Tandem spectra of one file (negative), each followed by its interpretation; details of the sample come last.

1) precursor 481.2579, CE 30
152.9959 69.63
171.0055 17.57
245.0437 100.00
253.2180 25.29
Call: Fragments are those of a lysophosphatidylglycerol. Mass fits LPG 16:1, C22H43O9P, as [M-H]-. Double-bond position and branching are not determined. Eluted at 411 s.
Peak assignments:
- 152.9959 C3H6O5P-
- 171.0055 C3H8O6P-
- 245.0437 C6H14O8P-
- 253.2180 C16H29O2-

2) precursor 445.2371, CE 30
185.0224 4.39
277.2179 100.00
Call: Likely formula C22H39O7P ([M-H]-, ion C22H38O7P-). Likely class: Glycerophospholipids. Eluted at 411 s.
Ranked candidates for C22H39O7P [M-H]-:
- CCC=CCC=CCC=CCCCCCCCC(=O)OCC(O)COP(=O)(O)OC (in silico), p=13%
- CCC=CCC=CCC=CCCCCCCCC(=O)OC(CO)COP(=O)(O)OC (in silico), p=4%
- other, p=83%
Peak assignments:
- 185.0224 C4H10O6P-
- 277.2179 C18H29O2-

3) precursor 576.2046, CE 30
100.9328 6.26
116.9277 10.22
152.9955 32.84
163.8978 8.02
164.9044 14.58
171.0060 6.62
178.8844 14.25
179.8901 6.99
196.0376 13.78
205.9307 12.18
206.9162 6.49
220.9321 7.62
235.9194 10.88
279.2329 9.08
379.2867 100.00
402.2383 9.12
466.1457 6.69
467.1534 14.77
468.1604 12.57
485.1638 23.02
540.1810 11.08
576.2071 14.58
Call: Unknown. Eluted at 412 s.

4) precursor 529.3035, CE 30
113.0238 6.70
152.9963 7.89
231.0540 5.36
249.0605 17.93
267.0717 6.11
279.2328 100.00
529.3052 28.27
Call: Likely formula C27H46O10 ([M-H]-, ion C27H45O10-). Eluted at 412 s.
Ranked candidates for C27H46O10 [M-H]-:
- CCCCCC=CCC=CCCCCCCCC(=O)OCC(O)COC1OC(C(=O)O)C(O)C(O)C1O, p=16%
- other, p=84%
Peak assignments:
- 113.0238 C5H5O3-
- 249.0605 C9H13O8-
- 267.0717 C9H15O9-
- 279.2328 C18H31O2-
- 529.3052 precursor

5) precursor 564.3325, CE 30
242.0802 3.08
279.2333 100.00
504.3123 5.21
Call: lysophosphatidylcholine; LPC 18:2; C26H50NO7P; [M+HCOO]-. The chain is known only by its carbons and double bonds. Eluted at 412 s.
Peak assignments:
- 279.2333 C18H31O2-

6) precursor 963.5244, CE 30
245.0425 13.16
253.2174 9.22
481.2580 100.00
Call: Ion formula C44H85O18P2-; adduct and structure open. Likely class: Glycerophospholipids. This ion alone may not settle the call. Eluted at 414 s.
Peak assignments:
- 245.0425 C6H14O8P-
- 253.2174 C16H29O2-

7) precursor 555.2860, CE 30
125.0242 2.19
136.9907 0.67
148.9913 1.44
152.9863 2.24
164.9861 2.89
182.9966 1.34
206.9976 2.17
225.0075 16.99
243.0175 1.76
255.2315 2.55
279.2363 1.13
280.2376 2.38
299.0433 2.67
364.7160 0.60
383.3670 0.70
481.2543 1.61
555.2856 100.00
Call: Ion formula C25H47O11S-; adduct and structure open. Likely class: Glycerolipids. Eluted at 416 s.
Peak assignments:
- 125.0242 C6H5O3-
- 148.9913 C4H5O4S-
- 152.9863 C3H5O5S-
- 164.9861 C4H5O5S-
- 182.9966 C4H7O6S-
- 206.9976 C6H7O6S-
- 225.0075 C6H9O7S-
- 243.0175 C6H11O8S-
- 299.0433 C9H15O9S-
- 555.2856 precursor

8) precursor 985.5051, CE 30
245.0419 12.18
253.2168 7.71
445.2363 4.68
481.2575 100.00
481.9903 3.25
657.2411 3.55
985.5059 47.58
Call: Not annotated. Eluted at 420 s.

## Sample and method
Source: Ipomoea batatas
Instrument: Shimadzu LCMS-9030
Preparation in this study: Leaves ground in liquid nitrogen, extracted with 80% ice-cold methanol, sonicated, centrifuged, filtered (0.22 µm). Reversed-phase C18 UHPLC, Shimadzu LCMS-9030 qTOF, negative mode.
Extract: 80% methanol
Strain: Atacama
Material: leaves
Method: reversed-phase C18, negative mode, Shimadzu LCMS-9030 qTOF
This injection: number: 3
Dataset: Metabolomic profiles of sweet potato (Ipomoea batatas) cultivars: Insights into biochemical differences
